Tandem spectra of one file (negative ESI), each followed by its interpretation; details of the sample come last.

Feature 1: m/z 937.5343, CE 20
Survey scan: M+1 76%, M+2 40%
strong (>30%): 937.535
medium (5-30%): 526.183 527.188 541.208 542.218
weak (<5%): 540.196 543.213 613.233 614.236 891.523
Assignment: Unknown. Eluted at 5.6 min.

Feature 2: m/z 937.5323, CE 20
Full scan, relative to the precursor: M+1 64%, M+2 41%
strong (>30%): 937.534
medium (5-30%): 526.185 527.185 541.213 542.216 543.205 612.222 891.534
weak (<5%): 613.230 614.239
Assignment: Unknown. Eluted at 5.6 min.

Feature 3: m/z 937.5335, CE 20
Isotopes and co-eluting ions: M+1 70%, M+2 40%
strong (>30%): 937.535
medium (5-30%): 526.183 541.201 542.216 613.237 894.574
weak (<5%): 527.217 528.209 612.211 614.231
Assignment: Unassigned. Eluted at 5.6 min.

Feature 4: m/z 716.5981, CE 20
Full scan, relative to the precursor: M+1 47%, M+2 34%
strong (>30%): 680.624 [C42H82NO5-] 681.626
medium (5-30%): 337.340 383.359 408.387 [C26H50NO2-] 680.753 680.848 680.970 682.616 716.597 [C42H83ClNO5- (precursor)]
Assignment: Ion C42H83ClNO5-, likely [M+Cl]- of C42H83NO5; structure open. Estimated probability 0.91. Eluted at 5.7 min.

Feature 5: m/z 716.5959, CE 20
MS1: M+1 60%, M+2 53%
strong (>30%): 680.621 [C42H82NO5-] 681.620
medium (5-30%): 266.248 [C17H32NO-] 337.344 383.357 426.392 [C26H52NO3-] 682.628 716.604 [C42H83ClNO5- (precursor)]
weak (<5%): 365.346 [C24H45O2-] 439.403
Assignment: Ion C42H83ClNO5-, likely [M+Cl]- of C42H83NO5; structure open. Estimated probability 0.93. Eluted at 5.7 min.

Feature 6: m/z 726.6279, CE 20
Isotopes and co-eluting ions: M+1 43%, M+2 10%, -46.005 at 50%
strong (>30%): 680.621 [C42H82NO5-] 681.618
medium (5-30%): 312.289 [C19H38NO2-] 337.348 [C23H45O-] 426.386 562.422 679.576 682.650 683.637
Assignment: The ion is C43H84NO7-. Class: Sphingolipids. Estimated probability 1.00. Eluted at 5.7 min.

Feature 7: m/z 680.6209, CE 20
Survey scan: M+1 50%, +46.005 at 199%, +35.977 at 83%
strong (>30%): 337.349 [C23H45O-] 383.352 [C24H47O3-] 680.620 [C42H82NO5- (precursor)]
medium (5-30%): 253.217 [C16H29O2-] 365.345 [C24H45O2-] 382.371 [C24H48NO2-] 384.357 426.399 [C26H52NO3-] 438.389 663.611
Assignment: Ion C42H82NO5-, likely [M-H]- of C42H83NO5; structure open. Class: Sphingolipids. Estimated probability 0.97. Eluted at 5.7 min.

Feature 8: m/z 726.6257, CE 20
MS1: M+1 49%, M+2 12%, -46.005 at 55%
strong (>30%): 383.343 680.618 [C42H82NO5-] 681.626
medium (5-30%): 439.390 668.600 680.555 682.559 [C40H76NO7-] 682.619 685.677
weak (<5%): 255.240
Assignment: The ion is C43H84NO7-. Estimated probability 1.00. Eluted at 5.7 min.

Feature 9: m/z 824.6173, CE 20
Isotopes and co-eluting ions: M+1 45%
strong (>30%): 277.217 [C18H29O2-] 367.358 [C24H47O2-] 824.617 [C47H87NO8P- (precursor)]
medium (5-30%): 278.224 368.361
weak (<5%): 279.220 279.238 369.149 457.260 564.399
Assignment: [M-H]- of PE 18:3_24:0, C47H88NO8P (rule-based lipid annotation). Eluted at 5.7 min.

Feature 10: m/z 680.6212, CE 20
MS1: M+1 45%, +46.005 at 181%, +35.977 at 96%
strong (>30%): 337.347 [C23H45O-] 383.352 [C24H47O3-] 680.621 [C42H82NO5- (precursor)]
medium (5-30%): 253.212 338.347 384.352 [C23H46NO3-] 426.397 [C26H52NO3-] 427.408 438.391
weak (<5%): 439.409
Assignment: Ion C42H82NO5-, likely [M-H]- of C42H83NO5; structure open. Class: Sphingolipids. Estimated probability 0.95. Eluted at 5.7 min.

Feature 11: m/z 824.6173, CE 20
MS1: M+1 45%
strong (>30%): 277.218 [C18H29O2-] 367.359 [C24H47O2-] 824.613 [C47H87NO8P- (precursor)]
medium (5-30%): 140.017 278.220
weak (<5%): 196.043 279.236 368.365 564.410 595.694
Assignment: Ion C47H87NO8P-, likely [M-H]- of C47H88NO8P; structure open. Estimated probability 1.00. Eluted at 5.7 min.

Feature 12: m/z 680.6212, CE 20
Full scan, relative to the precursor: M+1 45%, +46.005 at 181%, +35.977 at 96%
strong (>30%): 337.349 [C23H45O-] 680.620 [C42H82NO5- (precursor)]
medium (5-30%): 253.217 [C16H29O2-] 338.354 382.378 383.354 [C24H47O3-] 384.366 400.968 426.395 [C26H52NO3-] 438.388
Assignment: Ion C42H82NO5-, likely [M-H]- of C42H83NO5; structure open. Estimated probability 0.93. Eluted at 5.7 min.

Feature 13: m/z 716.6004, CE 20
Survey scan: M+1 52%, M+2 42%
strong (>30%): 680.614 [C42H82NO5-] 681.626
medium (5-30%): 265.218 [C17H29O2-] 337.364 338.354 383.354 [C24H47O3-] 426.390 [C27H53ClN-] 438.399 644.587 680.669
Assignment: Ion C42H83ClNO5-, likely [M+Cl]- of C42H83NO5; structure open. Class: Sphingolipids. Estimated probability 0.90. Eluted at 5.7 min.

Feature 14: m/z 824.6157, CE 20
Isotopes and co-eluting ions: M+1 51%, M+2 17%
strong (>30%): 277.217 [C18H29O2-] 367.359 [C24H47O2-] 824.614 [C47H87NO8P- (precursor)]
medium (5-30%): 278.220 368.372 546.368
weak (<5%): 140.011 196.039 279.210 564.408
Assignment: Head-group and chain ions give phosphatidylethanolamine: PE 18:3_24:0, C47H88NO8P, [M-H]-. Eluted at 5.7 min.

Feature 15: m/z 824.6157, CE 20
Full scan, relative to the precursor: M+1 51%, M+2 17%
strong (>30%): 277.217 [C18H29O2-] 367.358 [C24H47O2-] 824.619 [C47H87NO8P- (precursor)]
medium (5-30%): 278.223 368.356 [C23H46NO2-] 564.395
weak (<5%): 140.004 196.042 279.224 368.382
Assignment: Ion C47H87NO8P-, likely [M-H]- of C47H88NO8P; structure open. Estimated probability 1.00. Eluted at 5.7 min.

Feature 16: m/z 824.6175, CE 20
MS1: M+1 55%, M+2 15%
strong (>30%): 277.218 [C18H29O2-] 367.358 [C24H47O2-] 824.620 [C47H87NO8P- (precursor)]
medium (5-30%): 277.285 278.222 368.357 564.416 [C33H59NO4P-]
weak (<5%): 140.005 196.041 279.227
Assignment: Ion C47H87NO8P-, likely [M-H]- of C47H88NO8P; structure open. Estimated probability 1.00. Eluted at 5.7 min.

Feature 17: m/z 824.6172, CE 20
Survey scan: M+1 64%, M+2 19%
strong (>30%): 277.217 [C18H29O2-] 367.362 [C24H47O2-] 824.616 [C47H87NO8P- (precursor)]
medium (5-30%): 278.222 368.363
weak (<5%): 140.008 196.035 279.217 564.402 565.402
Assignment: Ion C47H87NO8P-, likely [M-H]- of C47H88NO8P; structure open. Estimated probability 1.00. Eluted at 5.7 min.

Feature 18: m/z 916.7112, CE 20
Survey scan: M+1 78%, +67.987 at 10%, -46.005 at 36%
strong (>30%): 466.432 870.710 [C50H96NO10-] 872.702
medium (5-30%): 128.018 129.099 288.924 366.383 382.994 657.377
Assignment: The ion is C51H98NO12-. Estimated probability 0.99. Eluted at 5.7 min.

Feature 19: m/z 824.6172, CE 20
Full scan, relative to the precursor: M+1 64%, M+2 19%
strong (>30%): 277.216 [C18H29O2-] 367.357 [C24H47O2-] 824.619 [C47H87NO8P- (precursor)]
medium (5-30%): 278.221 368.363 564.398
weak (<5%): 196.041 279.233 367.427 546.401
Assignment: Ion C47H87NO8P-, likely [M-H]- of C47H88NO8P; structure open. Estimated probability 1.00. Eluted at 5.8 min.

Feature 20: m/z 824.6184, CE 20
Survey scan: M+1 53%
strong (>30%): 277.219 [C18H29O2-] 367.358 [C24H47O2-] 824.621 [C47H87NO8P- (precursor)]
medium (5-30%): 278.221 368.365 456.239 564.399 [C29H59NO7P-]
weak (<5%): 196.039 369.366 565.394
Assignment: [M-H]- of PE 18:3_24:0, C47H88NO8P (rule-based lipid annotation). Eluted at 5.8 min.

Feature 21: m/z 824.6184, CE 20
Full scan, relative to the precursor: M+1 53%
strong (>30%): 277.219 [C18H29O2-] 367.361 [C24H47O2-] 824.620 [C47H87NO8P- (precursor)]
medium (5-30%): 278.225 368.366
weak (<5%): 140.016 279.228 339.332 564.407 565.413
Assignment: [M-H]- of PE 18:3_24:0, C47H88NO8P (rule-based lipid annotation). Eluted at 5.8 min.

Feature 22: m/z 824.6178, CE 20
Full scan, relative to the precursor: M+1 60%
strong (>30%): 277.221 367.357 [C24H47O2-] 824.619 [C47H87NO8P- (precursor)]
medium (5-30%): 278.220 368.371
weak (<5%): 140.010 196.034 277.290 [C20H37-] 279.222 564.411
Assignment: [M-H]- of PE 18:3_24:0, C47H88NO8P (rule-based lipid annotation). Eluted at 5.8 min.

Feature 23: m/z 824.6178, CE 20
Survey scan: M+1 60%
strong (>30%): 277.218 [C18H29O2-] 367.359 [C24H47O2-] 824.616 [C47H87NO8P- (precursor)]
medium (5-30%): 278.219 368.365
weak (<5%): 196.029 277.277 331.196 564.410 565.417
Assignment: Ion C47H87NO8P-, likely [M-H]- of C47H88NO8P; structure open. Estimated probability 1.00. Eluted at 5.8 min.

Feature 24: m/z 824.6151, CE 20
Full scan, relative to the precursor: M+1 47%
strong (>30%): 277.218 [C18H29O2-] 367.361 [C24H47O2-] 824.620 [C47H87NO8P- (precursor)]
medium (5-30%): 278.223 279.221 368.359
weak (<5%): 196.038 [C5H11NO5P-] 369.366 546.389 [C29H57NO6P-] 564.402 [C29H59NO7P-]
Assignment: Lipid: PE 18:3_24:0 (C47H88NO8P, [M-H]-). Eluted at 5.8 min.

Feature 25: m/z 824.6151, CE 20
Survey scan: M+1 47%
strong (>30%): 277.219 [C18H29O2-] 367.357 [C24H47O2-]
medium (5-30%): 140.014 278.212 [C17H28NO2-] 368.360 824.618 [C47H87NO8P- (precursor)]
weak (<5%): 279.216 564.397 566.431 773.606
Assignment: Ion C47H87NO8P-, likely [M-H]- of C47H88NO8P; structure open. Estimated probability 0.97. Eluted at 5.8 min.

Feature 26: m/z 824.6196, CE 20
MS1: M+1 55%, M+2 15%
strong (>30%): 277.218 [C18H29O2-] 367.357 [C24H47O2-] 824.614 [C47H87NO8P- (precursor)]
medium (5-30%): 278.223 368.366
weak (<5%): 140.014 196.038 279.228 474.253 564.397
Assignment: Level 3: PE 18:3_24:0 | C47H88NO8P | [M-H]-. Eluted at 5.8 min.

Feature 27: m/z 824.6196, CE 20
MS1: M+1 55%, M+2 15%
strong (>30%): 277.220 [C18H29O2-] 367.362 824.622 [C47H87NO8P- (precursor)]
medium (5-30%): 277.326 278.200 278.215 [C17H28NO2-] 368.365
weak (<5%): 278.336 278.721 564.409
Assignment: Ion C47H87NO8P-, likely [M-H]- of C47H88NO8P; structure open. Class: Glycerophospholipids. Estimated probability 0.99. Eluted at 5.8 min.

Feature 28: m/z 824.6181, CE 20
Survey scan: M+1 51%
strong (>30%): 277.218 [C18H29O2-] 367.356 [C24H47O2-] 824.621 [C47H87NO8P- (precursor)]
medium (5-30%): 278.225 368.359 564.389
weak (<5%): 279.213 279.237 370.064 456.254
Assignment: [M-H]- of PE 18:3_24:0, C47H88NO8P (rule-based lipid annotation). Eluted at 5.8 min.

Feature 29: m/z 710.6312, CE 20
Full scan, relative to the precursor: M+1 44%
strong (>30%): 664.625 [C42H82NO4-]
medium (5-30%): 211.212 265.214 282.250 410.393 422.404 [C27H52NO2-] 423.410 424.411 665.635 666.631
Assignment: The ion is C43H84NO6-. Estimated probability 0.98. Eluted at 5.9 min.

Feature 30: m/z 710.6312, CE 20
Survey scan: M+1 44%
strong (>30%): 410.397 [C26H52NO2-] 422.400 [C27H52NO2-] 664.631 [C42H82NO4-] 665.631
medium (5-30%): 266.220 349.330 366.377 [C24H48NO-] 380.397 392.395 422.368 [C26H48NO3-]
Assignment: The ion is C43H84NO6-. Estimated probability 1.00. Eluted at 5.9 min.

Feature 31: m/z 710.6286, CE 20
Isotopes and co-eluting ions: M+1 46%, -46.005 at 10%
strong (>30%): 664.629 [C42H82NO4-] 665.622
medium (5-30%): 253.222 307.138 314.270 [C18H36NO3-] 366.370 392.384 410.408 422.408 666.617
Assignment: The ion is C43H84NO6-. Class: Sphingolipids. Estimated probability 0.92. Eluted at 5.9 min.

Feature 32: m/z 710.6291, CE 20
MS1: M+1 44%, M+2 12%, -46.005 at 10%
strong (>30%): 410.400 [C26H52NO2-] 422.403 [C27H52NO2-] 664.623 [C42H82NO4-]
medium (5-30%): 265.218 [C17H29O2-] 366.397 367.351 412.220 628.594 [C38H78NO5-] 630.634 665.662
Assignment: The ion is C43H84NO6-. Estimated probability 0.96. Eluted at 5.9 min.

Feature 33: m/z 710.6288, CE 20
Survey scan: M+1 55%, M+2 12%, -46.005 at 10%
strong (>30%): 664.625 [C42H82NO4-] 665.631
medium (5-30%): 265.214 367.374 393.398 409.388 410.399 [C26H52NO2-] 422.415 664.495 666.631
Assignment: The ion is C43H84NO6-. Estimated probability 1.00. Eluted at 5.9 min.

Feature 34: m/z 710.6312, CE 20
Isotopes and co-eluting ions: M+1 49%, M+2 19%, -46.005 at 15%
strong (>30%): 664.623 [C42H82NO4-] 665.638
medium (5-30%): 368.442 408.393 410.380 410.397 [C26H52NO2-] 422.405 665.595 666.622 710.626 [C43H84NO6- (precursor)]
Assignment: [M+HCOO]- of C42H83NO4. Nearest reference: Cer 42:1;O3; the fit is partial. Sum composition; the individual chains are not resolved. Eluted at 5.9 min.

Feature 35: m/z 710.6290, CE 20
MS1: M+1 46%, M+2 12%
strong (>30%): 664.627 [C42H82NO4-] 665.623
medium (5-30%): 277.216 [C18H29O2-] 366.363 367.373 392.396 410.397 [C26H52NO2-] 411.397 422.400 [C27H52NO2-] 646.596 [C38H80NO6-]
Assignment: The ion is C43H84NO6-. Estimated probability 0.99. Eluted at 5.9 min.

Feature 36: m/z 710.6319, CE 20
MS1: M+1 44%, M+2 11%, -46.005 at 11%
strong (>30%): 368.350 [C23H46NO2-] 423.423 [C28H55O2-] 664.625 [C42H82NO4-] 665.634
medium (5-30%): 222.187 [C14H24NO-] 367.358 [C24H47O2-] 367.385 410.397 [C26H52NO2-] 422.396 [C27H52NO2-] 629.572 [C38H77O6-]
Assignment: The ion is C43H84NO6-. Estimated probability 0.96. Eluted at 5.9 min.

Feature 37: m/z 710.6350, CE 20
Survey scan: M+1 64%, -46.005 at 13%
strong (>30%): 664.629 [C42H82NO4-] 665.633
medium (5-30%): 254.228 266.218 367.365 410.396 629.609 [C39H81O5-] 666.641 [C42H84NO4-]
weak (<5%): 278.236 [C14H32NO4-] 666.568 [C40H76NO6-]
Assignment: The ion is C43H84NO6-. Estimated probability 1.00. Eluted at 6.0 min.

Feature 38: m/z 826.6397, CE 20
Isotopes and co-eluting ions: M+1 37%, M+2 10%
strong (>30%): 279.232 [C18H31O2-] 367.359 [C24H47O2-] 826.635 [C47H89NO8P- (precursor)]
medium (5-30%): 280.241 280.823 368.361 564.418 [C33H59NO4P-]
weak (<5%): 196.035 281.241 565.422
Assignment: Ion C47H89NO8P-, likely [M-H]- of C47H90NO8P; structure open. Estimated probability 0.99. Eluted at 6.0 min.

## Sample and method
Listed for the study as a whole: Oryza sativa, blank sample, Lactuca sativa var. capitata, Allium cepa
Mass spectrometer: Waters Xevo G2 Q-Tof
Run details: growth med: soil (promix and vermiculite); organism: Cucurbita maxima; tissue: leaf, stem
Project: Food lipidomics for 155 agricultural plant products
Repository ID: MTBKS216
